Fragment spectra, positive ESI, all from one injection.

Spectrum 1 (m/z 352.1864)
[72.0811 1000] C4H10N+
[84.0810 154] C5H10N+
[86.0965 231] C5H12N+
[120.0809 303] C8H10N+
[129.1022 106] C6H13N2O+
[136.0758 310] C8H10NO+
[143.1180 875] C7H15N2O+
[165.0551 132] C9H9O3+
[171.1131 319] C8H15N2O2+
[182.0812 274] C9H12NO3+
Annotation: Likely formula C17H25N3O5 ([M+H]+, ion C17H26N3O5+). Likely class: Polypeptides. Confidence 0.96. It comes off at 1.1 min.
Chance of each structure for C17H25N3O5 [M+H]+: Ala-Val-Tyr, CC(N)C(=O)NC(C(=O)NC(Cc1ccc(O)cc1)C(=O)O)C(C)C (0.51); Val-Ala-Tyr, CC(NC(=O)C(N)C(C)C)C(=O)NC(Cc1ccc(O)cc1)C(=O)O (0.10); Gly-Leu-Tyr, CC(C)CC(NC(=O)CN)C(=O)NC(Cc1ccc(O)cc1)C(=O)O (0.08); something else (0.31)

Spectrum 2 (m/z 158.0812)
[55.9349 204]
[84.0445 218] C4H6NO+ loss of C3H6O2
[98.0601 348] C5H8NO+ loss of C2H4O2
[112.0757 918] C6H10NO+ loss of CH2O2
[112.1121 392]
[125.0026 318]
[128.9508 261]
[140.0707 704] C7H10NO2+ loss of H2O
[146.9614 226]
[158.0814 1000] precursor
Annotation: Composition C7H12NO3+; not identified further. Confidence 0.97. It comes off at 0.5 min.

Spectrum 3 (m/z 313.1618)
[70.0655 145] C4H8N+
[72.0810 152] C4H10N+
[84.0809 175] C5H10N+
[86.0965 444] C5H12N+
[114.0663 71] C4H8N3O+
[129.1021 65] C6H13N2O+
[185.1649 67] C10H21N2O+
[295.1518 112] C12H19N6O3+ loss of H2O
[301.1864 62]
[313.1614 1000] precursor
Annotation: C12H21N6O4+ fits the precursor and fragments; [M+H]+ of C12H20N6O4. Structure not assigned. It comes off at 2.5 min.

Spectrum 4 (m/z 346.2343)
[70.0654 177] C4H8N+
[72.0811 99] C4H10N+
[84.0808 86] C5H10N+
[86.0965 1000] C5H12N+
[157.1334 74] C8H17N2O+
[186.1239 78] C8H16N3O2+
[199.1808 394] C11H23N2O+
[215.1393 211] C10H19N2O3+
[227.1754 112] C12H23N2O2+
Annotation: Likely formula C16H31N3O5 ([M+H]+, ion C16H32N3O5+). Likely class: Polypeptides. Confidence 0.96. It comes off at 1.9 min.

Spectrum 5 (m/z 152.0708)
[58.0656 65]
[59.0734 113]
[110.0601 1000] C6H8NO+ loss of C2H2O
[128.0195 45]
[152.0704 76] precursor
Annotation: Composition C8H10NO2+; not identified further. Confidence 1.00. It comes off at 1.3 min.

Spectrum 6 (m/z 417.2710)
[72.0810 533] C4H10N+
[86.0966 1000] C5H12N+
[171.1491 463] C9H19N2O+
[199.1442 322] C10H19N2O2+
[219.1343 308] C9H19N2O4+
[229.1182 42] C10H17N2O4+
Annotation: Likely formula C19H36N4O6 ([M+H]+, ion C19H37N4O6+). Likely class: Polypeptides. Confidence 0.99. It comes off at 1.7 min.
Chance of each structure for C19H36N4O6 [M+H]+: CCC(C)C(NC(=O)C(NC(=O)C(N)C(C)C)C(C)C)C(=O)NC(CO)C(=O)O (in silico) (0.08); CC(C)CC(NC(=O)C(NC(=O)C(N)C(C)C)C(C)C)C(=O)NC(CO)C(=O)O (in silico) (0.03); something else (0.89)

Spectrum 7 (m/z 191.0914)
[69.0338 106] C4H5O+
[87.0442 1000] C4H7O2+
[105.0547 163] C4H9O3+ loss of C4H6O2
[116.9663 46]
[139.9817 92]
[162.0552 62]
[167.9776 110]
Annotation: Likely formula C8H14O5 ([M+H]+, ion C8H15O5+). Confidence 0.95. It comes off at 1.7 min.
Chance of each structure for C8H14O5 [M+H]+: CC(O)CC(=O)OC(C)CC(=O)O (0.26); something else (0.74)

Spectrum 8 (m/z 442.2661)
[70.0655 643] C4H8N+
[72.0811 603] C4H10N+
[84.0810 295] C5H10N+
[86.0966 875] C5H12N+
[116.0708 313] C5H10NO2+
[120.0808 463] C8H10N+
[200.1395 1000] C9H18N3O2+
[215.1390 274] C10H19N2O3+
[228.1345 619] C10H18N3O3+
[327.2037 278] C15H27N4O4+
Annotation: Likely formula C20H35N5O6 ([M+H]+, ion C20H36N5O6+). Likely class: Carboxylic acids and derivatives. Confidence 0.91. It comes off at 2.6 min.
Chance of each structure for C20H35N5O6 [M+H]+: CCC(C)C(NC(=O)C(N)CC(N)=O)C(=O)NC(C(=O)N1CCCC1C(=O)O)C(C)C (in silico) (0.10); CC(C)CC(NC(=O)C(N)CC(N)=O)C(=O)NC(C(=O)N1CCCC1C(=O)O)C(C)C (in silico) (0.03); something else (0.87)

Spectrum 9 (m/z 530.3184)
[70.0655 270] C4H8N+
[72.0811 452] C4H10N+
[84.0811 95] C5H10N+
[86.0966 1000] C5H12N+
[120.0809 85] C8H10N+
[157.1336 135] C8H17N2O+
[185.1288 336] C9H17N2O2+
[185.1650 199] C10H21N2O+
[213.1605 150] C11H21N2O2+
[284.1968 156] C14H26N3O3+
Annotation: Composition C24H44N5O8+; not identified further. Likely class: Carboxylic acids and derivatives. Confidence 1.00. It comes off at 2.8 min.

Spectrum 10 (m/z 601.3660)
[70.0656 384] C4H8N+
[84.0810 171] C5H10N+
[86.0966 1000] C5H12N+
[110.0712 181] C5H8N3+
[129.1021 442] C6H13N2O+
[147.1128 298] C6H15N2O2+
[200.1394 892] C9H18N3O2+
[228.1345 426] C10H18N3O3+
[261.1555 442] C10H21N4O4+
[601.3668 332] precursor
Annotation: Likely formula C26H48N8O8 ([M+H]+, ion C26H49N8O8+). Likely class: Polypeptides. Confidence 0.99. It comes off at 2.1 min.

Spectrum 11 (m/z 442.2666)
[70.0655 695] C4H8N+
[72.0812 64] C4H10N+
[84.0810 75] C5H10N+
[86.0966 211] C5H12N+
[116.0708 42] C5H10NO2+
[133.0609 85] C4H9N2O3+
[185.1655 77] C10H21N2O+
[213.0869 114] C9H13N2O4+
[230.1136 1000] C9H16N3O4+
Annotation: Likely formula C20H35N5O6 ([M+H]+, ion C20H36N5O6+). Confidence 0.99. It comes off at 0.7 min.
Chance of each structure for C20H35N5O6 [M+H]+: CC(C)CC(N)C(=O)NC(C(=O)N1CCCC1C(=O)NC(CC(N)=O)C(=O)O)C(C)C (in silico) (0.07); CCC(C)C(N)C(=O)NC(C(=O)N1CCCC1C(=O)NC(CC(N)=O)C(=O)O)C(C)C (in silico) (0.04); something else (0.89)

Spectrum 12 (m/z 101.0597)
[55.0548 1000] C4H7+ loss of CH2O2
[56.0500 702]
[56.9653 212]
[59.0496 296] C3H7O+ loss of C2H2O
[72.0811 71]
[79.0181 121]
[83.0493 164] C5H7O+ loss of H2O
[84.0445 357]
[88.0232 71]
[101.0598 353] precursor
Annotation: Likely formula C5H8O2 ([M+H]+, ion C5H9O2+). Confidence 0.97. It comes off at 0.3 min.
Chance of each structure for C5H8O2 [M+H]+: 5-valerolactone, O=C1CCCCO1 (0.48); 4-pentenoic acid, C=CCCC(=O)O (0.05); Gamma-Valerolactone, CC1CCC(=O)O1 (0.05); Glutaraldehyde, O=CCCCC=O (0.03); something else (0.39)

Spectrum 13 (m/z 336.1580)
[70.0654 414] C4H8N+
[72.0811 1000] C4H10N+
[84.0809 384] C5H10N+
[86.0967 635] C5H12N+
[120.0811 112] C8H10N+
[129.1025 126] C6H13N2O+
[130.0862 132] C6H12NO2+
[143.0812 407] C6H11N2O2+
[150.0587 100] C5H12NO2S+
[191.0845 222] C7H15N2O2S+
Annotation: Likely formula C13H25N3O5S ([M+H]+, ion C13H26N3O5S+). Confidence 0.94. It comes off at 1.0 min.
Chance of each structure for C13H25N3O5S [M+H]+: Val-Ser-Met, CSCCC(NC(=O)C(CO)NC(=O)C(N)C(C)C)C(=O)O (0.49); something else (0.51)

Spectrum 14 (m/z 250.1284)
[72.0796 62]
[100.0742 68]
[101.0582 67]
[168.1021 73] C9H14NO2+ loss of CH6O4
[186.1126 267] C9H16NO3+ loss of CH2O2 + H2O
[196.0970 185] C10H14NO3+ loss of 3 H2O
[204.1234 89]
[214.1075 297] C10H16NO4+ loss of 2 H2O
[232.1181 1000] C10H18NO5+ loss of H2O
[250.1293 145] precursor
Annotation: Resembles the [M+H]+ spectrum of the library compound (CC(CO)NC(C=O)C(O)C(O)C(O)CO, m/z 238.1285); the precursor differs by +C. Formula C10H19NO6, [M+H]+. The scaffold is a hypothesis. It comes off at 0.3 min.

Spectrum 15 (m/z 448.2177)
[70.0655 1000] C4H8N+
[72.0811 170] C4H10N+
[84.0809 126] C5H10N+
[86.0966 365] C5H12N+
[120.0808 86] C8H10N+
[136.0759 66] C8H10NO+
[141.0663 66] C6H9N2O2+
[169.0607 82] C7H9N2O3+
[186.0871 69] C7H12N3O3+
[263.1390 724] C14H19N2O3+
Annotation: Likely formula C21H29N5O6 ([M+H]+, ion C21H30N5O6+). Likely class: Polypeptides. Confidence 0.97. It comes off at 2.4 min.
Chance of each structure for C21H29N5O6 [M+H]+: CC(NC(=O)C(N)CC(N)=O)C(=O)N1CCCC1C(=O)NC(Cc1ccccc1)C(=O)O (in silico) (0.13); NCC(=O)NC(CCC(N)=O)C(=O)N1CCCC1C(=O)NC(Cc1ccccc1)C(=O)O (0.10); something else (0.77)

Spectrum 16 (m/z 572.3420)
[70.0657 149] C4H8N+
[86.0965 1000] C5H12N+
[130.0499 150] C5H8NO3+
[147.0759 477] C5H11N2O3+
[199.1809 433] C11H23N2O+
[218.1138 405] C8H16N3O4+
[227.1757 256] C12H23N2O2+
[284.1967 283] C14H26N3O3+
[313.1865 242]
[355.2352 125] C17H31N4O4+
Annotation: Likely formula C25H45N7O8 ([M+H]+, ion C25H46N7O8+). Confidence 0.99. It comes off at 2.0 min.

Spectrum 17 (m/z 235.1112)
[78.0374 154] C2H8NS+
[87.0442 165] C4H7O2+
[102.0372 255] C4H8NS+
[116.0706 224] C5H10NO2+
[131.0639 202] C5H11N2S+
[132.0478 120] C5H10NOS+
[140.0707 130] C7H10NO2+ loss of C2H9NOS
[149.0745 861] C5H13N2OS+ loss of C4H6O2
[158.0813 1000] C7H12NO3+ loss of C2H7NS
[235.1115 588] precursor
Annotation: Likely formula C9H18N2O3S ([M+H]+, ion C9H19N2O3S+). Confidence 0.95. It comes off at 2.4 min.
Chance of each structure for C9H18N2O3S [M+H]+: CC(O)CC(=O)NCCC(=O)NCCS (in silico) (0.13); something else (0.87)

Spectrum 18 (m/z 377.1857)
[56.0501 198] C3H6N+
[70.0655 405] C4H8N+
[72.0811 540] C4H10N+
[84.0810 389] C5H10N+
[86.0966 773] C5H12N+
[104.0529 1000] C4H10NS+
[143.1179 282] C7H15N2O+
[207.0806 260]
[217.1367 499] C10H21N2OS+
[341.1712 212]
Annotation: Likely formula C15H28N4O5S ([M+H]+, ion C15H29N4O5S+). Likely class: Polypeptides. Confidence 0.96. It comes off at 0.6 min.
Chance of each structure for C15H28N4O5S [M+H]+: CSCCC(NC(=O)C(C)NC(=O)C(N)C(C)C)C(=O)NCC(=O)O (in silico) (0.10); something else (0.90)

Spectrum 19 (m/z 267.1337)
[70.0654 95] C4H8N+
[84.0809 176] C5H10N+
[86.0965 189] C5H12N+
[87.0441 146] C4H7O2+
[120.0445 508] C7H6NO+
[120.0809 296] C8H10N+
[122.0712 114]
[123.0442 89] C7H7O2+
[181.0973 238] C9H13N2O2+ loss of C4H6O2
[267.1335 1000] precursor
Annotation: Composition C13H19N2O4+; not identified further. Confidence 0.98. It comes off at 0.5 min.

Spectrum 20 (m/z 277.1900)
[70.0655 138] C4H8N+
[72.0812 118] C4H10N+
[84.0445 311] C4H6NO+
[84.0809 1000] C5H10N+
[86.0966 522] C5H12N+
[120.0809 444] C8H10N+
[130.0865 365] C6H12NO2+
[148.1124 447] C10H14N+
[231.1131 138]
[277.1906 671] precursor
Annotation: Composition C16H25N2O2+; not identified further. Confidence 0.99. It comes off at 0.9 min.
